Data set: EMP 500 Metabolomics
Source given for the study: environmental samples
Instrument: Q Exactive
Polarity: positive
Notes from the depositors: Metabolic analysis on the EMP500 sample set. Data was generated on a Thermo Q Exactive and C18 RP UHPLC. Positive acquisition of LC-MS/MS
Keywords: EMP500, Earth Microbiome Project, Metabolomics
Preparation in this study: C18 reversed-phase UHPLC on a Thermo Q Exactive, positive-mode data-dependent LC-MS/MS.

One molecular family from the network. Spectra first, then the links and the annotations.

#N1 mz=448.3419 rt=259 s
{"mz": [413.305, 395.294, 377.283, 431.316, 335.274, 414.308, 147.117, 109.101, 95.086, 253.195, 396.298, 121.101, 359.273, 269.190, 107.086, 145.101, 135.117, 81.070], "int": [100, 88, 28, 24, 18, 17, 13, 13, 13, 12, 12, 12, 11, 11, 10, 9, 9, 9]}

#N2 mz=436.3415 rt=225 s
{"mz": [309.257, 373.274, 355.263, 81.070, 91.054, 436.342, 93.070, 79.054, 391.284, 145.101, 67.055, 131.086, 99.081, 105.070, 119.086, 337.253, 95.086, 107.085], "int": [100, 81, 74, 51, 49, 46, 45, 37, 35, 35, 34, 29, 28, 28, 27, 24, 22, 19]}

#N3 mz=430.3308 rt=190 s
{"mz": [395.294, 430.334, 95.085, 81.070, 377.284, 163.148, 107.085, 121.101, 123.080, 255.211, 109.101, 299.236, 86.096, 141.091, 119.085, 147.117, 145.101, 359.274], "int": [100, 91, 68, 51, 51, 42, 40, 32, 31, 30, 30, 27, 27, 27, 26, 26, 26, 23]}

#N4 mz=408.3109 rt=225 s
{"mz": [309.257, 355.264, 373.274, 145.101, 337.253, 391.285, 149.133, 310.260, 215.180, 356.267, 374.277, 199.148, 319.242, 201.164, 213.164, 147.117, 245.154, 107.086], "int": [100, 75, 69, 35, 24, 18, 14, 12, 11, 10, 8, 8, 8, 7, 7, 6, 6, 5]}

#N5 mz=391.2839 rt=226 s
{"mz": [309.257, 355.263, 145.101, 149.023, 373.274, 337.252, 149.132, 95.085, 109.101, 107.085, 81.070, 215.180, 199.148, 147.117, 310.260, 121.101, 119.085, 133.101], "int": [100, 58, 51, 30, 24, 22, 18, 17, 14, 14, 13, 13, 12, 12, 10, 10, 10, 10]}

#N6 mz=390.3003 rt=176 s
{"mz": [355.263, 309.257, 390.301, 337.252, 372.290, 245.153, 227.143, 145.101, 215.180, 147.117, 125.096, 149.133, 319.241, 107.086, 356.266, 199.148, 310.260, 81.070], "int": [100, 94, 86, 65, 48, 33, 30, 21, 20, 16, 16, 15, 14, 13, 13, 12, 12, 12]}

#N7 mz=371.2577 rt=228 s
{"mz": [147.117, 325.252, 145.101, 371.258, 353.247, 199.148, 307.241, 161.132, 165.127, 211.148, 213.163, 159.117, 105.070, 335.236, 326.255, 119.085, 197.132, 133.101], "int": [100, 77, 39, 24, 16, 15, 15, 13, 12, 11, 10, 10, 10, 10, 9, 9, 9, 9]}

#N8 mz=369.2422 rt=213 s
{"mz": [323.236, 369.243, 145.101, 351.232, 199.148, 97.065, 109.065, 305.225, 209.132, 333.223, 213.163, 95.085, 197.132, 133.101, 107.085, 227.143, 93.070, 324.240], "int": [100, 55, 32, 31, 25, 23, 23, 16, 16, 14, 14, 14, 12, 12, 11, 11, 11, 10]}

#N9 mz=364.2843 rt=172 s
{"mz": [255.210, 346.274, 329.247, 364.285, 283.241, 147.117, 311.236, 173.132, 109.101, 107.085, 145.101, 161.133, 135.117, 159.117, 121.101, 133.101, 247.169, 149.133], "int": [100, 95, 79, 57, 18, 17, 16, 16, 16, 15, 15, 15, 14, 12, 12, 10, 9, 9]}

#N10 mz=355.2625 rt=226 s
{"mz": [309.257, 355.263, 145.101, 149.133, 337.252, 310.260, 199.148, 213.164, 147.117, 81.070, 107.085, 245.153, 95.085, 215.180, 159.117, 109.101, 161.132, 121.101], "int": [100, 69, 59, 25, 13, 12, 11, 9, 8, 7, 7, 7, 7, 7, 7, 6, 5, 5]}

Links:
N4 = N5 +H3N (17.027)
N4 = N6 +H2O (18.011)
N2 = N4 +C2H4 (28.031)
N4 = N10 +H7NO2 (53.048)
N1 = N4 +C3H4 (40.031)
N6 = N9 +C2H2 (26.016)
N7 = N10 +O (15.995)
N8 = N10 +O -H2 (13.980)
N1 = N3 +H2O (18.011)

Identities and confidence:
N4: Formula C24H38O4, ion [M+NH4]+. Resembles 12-Ketolithocholic acid (C12CC(=O)C3(C)C(C(C)CCC(=O)O)CCC3C1CCC1CC(O)CCC12C) but not peak for peak; possibly an isomer. Compound class: Steroids and steroid derivatives.
N5: Putatively 12-Ketolithocholic acid (C24H38O4, [M+H]+): O=C1CC2C(CCC3CC(O)CCC32C)C2CCC(C(C)CCC(=O)O)C12C. (Lipids and lipid-like molecules / Steroids and steroid derivatives)
N6: The ion is C24H40NO3+. Likely class: Steroids and steroid derivatives.
N2: The ion is C26H46NO4+. Likely class: Steroids and steroid derivatives.
N10: The ion is C24H35O2+. Likely class: Steroids and steroid derivatives. Possibly formed in the source. May be an in-source fragment of N2.
N1: Ion C27H46NO4+, likely [M+NH4]+ of C27H42O4; structure open. Likely class: Steroids and steroid derivatives.
N9: The ion is C22H38NO3+. Likely class: Steroids and steroid derivatives.
N7: The ion is C24H35O3+. Likely class: Steroids and steroid derivatives.
N8: The ion is C24H33O3+.
N3: The ion is C27H44NO3+. This ion alone may not settle the call.
